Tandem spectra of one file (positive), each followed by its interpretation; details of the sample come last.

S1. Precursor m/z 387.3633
strong (>30%): 369.350 [C27H45+ loss of H2O] 135.116 [C10H15+]
medium (5-30%): 121.102 97.099 [C7H13+] 370.351 83.086 [C6H11+] 107.084 [C8H11+] 163.151 229.195 [C17H25+ loss of C10H22O] 161.130
ID: The ion is C27H47O+. Class: Steroids and steroid derivatives. RT 9.6 min.
Structure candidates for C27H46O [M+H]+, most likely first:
  21% zymostenol, CC(C)CCCC(C)C1CCC2C3=C(CCC21C)C1(C)CCC(O)CC1CC3
  8% CC(C)CCCC(C)C1CCC2C3C(CCC12C)C1(C)CCCC(O)C12CC32
  7% CC(C)CCCC(C)C1CCC2C3CC(O)C45CC4CCC5(C)C3CCC12C
  6% Cholestan-3-One, CC(C)CCCC(C)C1CCC2C3CCC4CC(=O)CCC4(C)C3CCC12C
  5% CC(C)CCCC(C)C1CCC2C3CCC4CC(O)CCC4(C)C3=CCC12C
  53% something else

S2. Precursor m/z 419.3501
strong (>30%): 177.090 [C11H13O2+] 137.059 [C8H9O2+] 191.106 [C12H15O2+] 419.350 [C27H47O3+ (precursor)]
medium (5-30%): 401.339 [C27H45O2+ loss of H2O] 163.074 [C10H11O2+] 402.347 151.075 [C9H11O2+] 400.338
weak (<5%): 164.077
ID: The ion is C27H47O3+. Class: Prenol lipids. RT 7.6 min.

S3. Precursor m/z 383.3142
strong (>30%): 305.281 [C21H37O+ loss of C2H6O3] 287.273 [C21H35+ loss of C2H8O4] 121.100 [C9H13+] 109.101 [C8H13+] 95.084 [C7H11+] 107.085 [C8H11+] 81.069 [C6H9+] 135.117 [C10H15+] 123.116 [C9H15+] 175.146 [C13H19+]
ID: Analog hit: Avocadene 2-acetate | C=CCCCCCCCCCCCC(O)CC(CO)OC(C)=O | [M+H]+ | delta +54.0470 | +C4H6. (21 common, 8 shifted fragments) Ion C23H43O4+, neutral C23H42O4. The formula is firmer than the structure. RT 7.2 min.

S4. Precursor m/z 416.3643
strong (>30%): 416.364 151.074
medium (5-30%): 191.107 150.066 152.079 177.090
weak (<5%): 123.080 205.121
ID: Unknown. RT 9.4 min.

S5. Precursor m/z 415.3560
strong (>30%): 397.345 [C28H45O+ loss of H2O] 415.356 [C28H47O2+ (precursor)] 413.341
medium (5-30%): 109.103 398.351 95.085 [C7H11+] 145.099 [C11H13+] 111.077 137.093 311.293 [C20H39O2+ loss of C8H8]
ID: The ion is C28H47O2+. RT 8.1 min.

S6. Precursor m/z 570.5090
strong (>30%): 570.508 [C34H68NO5+ (precursor)] 552.498 [C34H66NO4+ loss of H2O] 280.261 [C18H34NO+]
medium (5-30%): 553.503 175.131 [C9H19O3+] 105.068 [C8H9+] 272.256 [C16H34NO2+] 298.285 568.563 157.100 [C12H13+]
ID: Ion formula probably C34H68NO5+. RT 8.9 min.

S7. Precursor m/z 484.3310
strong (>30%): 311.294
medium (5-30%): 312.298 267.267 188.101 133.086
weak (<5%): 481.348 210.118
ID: No annotation. RT 7.9 min.

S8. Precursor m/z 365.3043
strong (>30%): 305.283 [C21H37O+ loss of C2H4O2] 121.100 [C9H13+] 135.115 [C10H15+] 95.085 [C7H11+] 287.274 81.070 [C6H9+] 109.101 [C8H13+] 123.115 [C9H15+] 365.304 [C23H41O3+ (precursor)] 161.130
ID: The ion is C23H41O3+. RT 7.2 min.

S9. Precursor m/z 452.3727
strong (>30%): 154.122 [C9H16NO+] 452.374 [C27H50NO4+ (precursor)]
medium (5-30%): 155.124 434.362 [C27H48NO3+ loss of H2O] 255.231 [C16H31O2+ loss of C11H19NO2]
weak (<5%): 172.131 [C9H18NO2+] 435.367
ID: The ion is C27H50NO4+. RT 7.0 min.

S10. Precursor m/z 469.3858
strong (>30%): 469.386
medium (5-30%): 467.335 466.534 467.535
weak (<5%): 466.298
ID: Unknown. RT 8.5 min.

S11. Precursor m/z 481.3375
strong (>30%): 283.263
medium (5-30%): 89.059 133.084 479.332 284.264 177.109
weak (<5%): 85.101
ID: Not annotated. RT 7.3 min.

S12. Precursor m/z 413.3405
strong (>30%): 395.331 [C28H43O+ loss of H2O] 411.323 173.094 [C12H13O+] 413.337 [C28H45O2+ (precursor)]
medium (5-30%): 191.105 [C12H15O2+] 393.317 377.311 147.115 [C11H15+] 213.125 [C15H17O+] 215.142 [C15H19O+ loss of C13H26O]
ID: The ion is C28H45O2+. Class: Steroids and steroid derivatives. RT 7.6 min.

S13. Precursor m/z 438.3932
strong (>30%): 154.122 [C9H16NO+]
medium (5-30%): 438.394 [C27H52NO3+ (precursor)] 155.126
ID: Likely formula C27H51NO3 ([M+H]+, ion C27H52NO3+). Class: Carboxylic acids and derivatives. RT 8.3 min.
Structure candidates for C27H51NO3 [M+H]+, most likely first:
  23% CCCCCCCCCCCCCCCCCC(=O)NCC1(CC(=O)O)CCCCC1 (in silico)
  77% something else

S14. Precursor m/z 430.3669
strong (>30%): 348.325 [C23H42NO+ loss of C5H6O]
medium (5-30%): 430.365 [C28H48NO2+ (precursor)] 349.331 154.122 [C9H16NO+] 166.121 [C10H16NO+] 277.251 [C19H33O+ loss of C9H15NO] 98.983
weak (<5%): 167.067 95.049 [C6H7O+] 350.333
ID: The ion is C28H48NO2+. RT 8.7 min.

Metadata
Species: Homo sapiens
Acquired on: maXis
Study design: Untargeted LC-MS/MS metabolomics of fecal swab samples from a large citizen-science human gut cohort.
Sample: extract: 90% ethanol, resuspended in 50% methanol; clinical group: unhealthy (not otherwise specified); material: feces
Data set: AmericanGut3K dataset
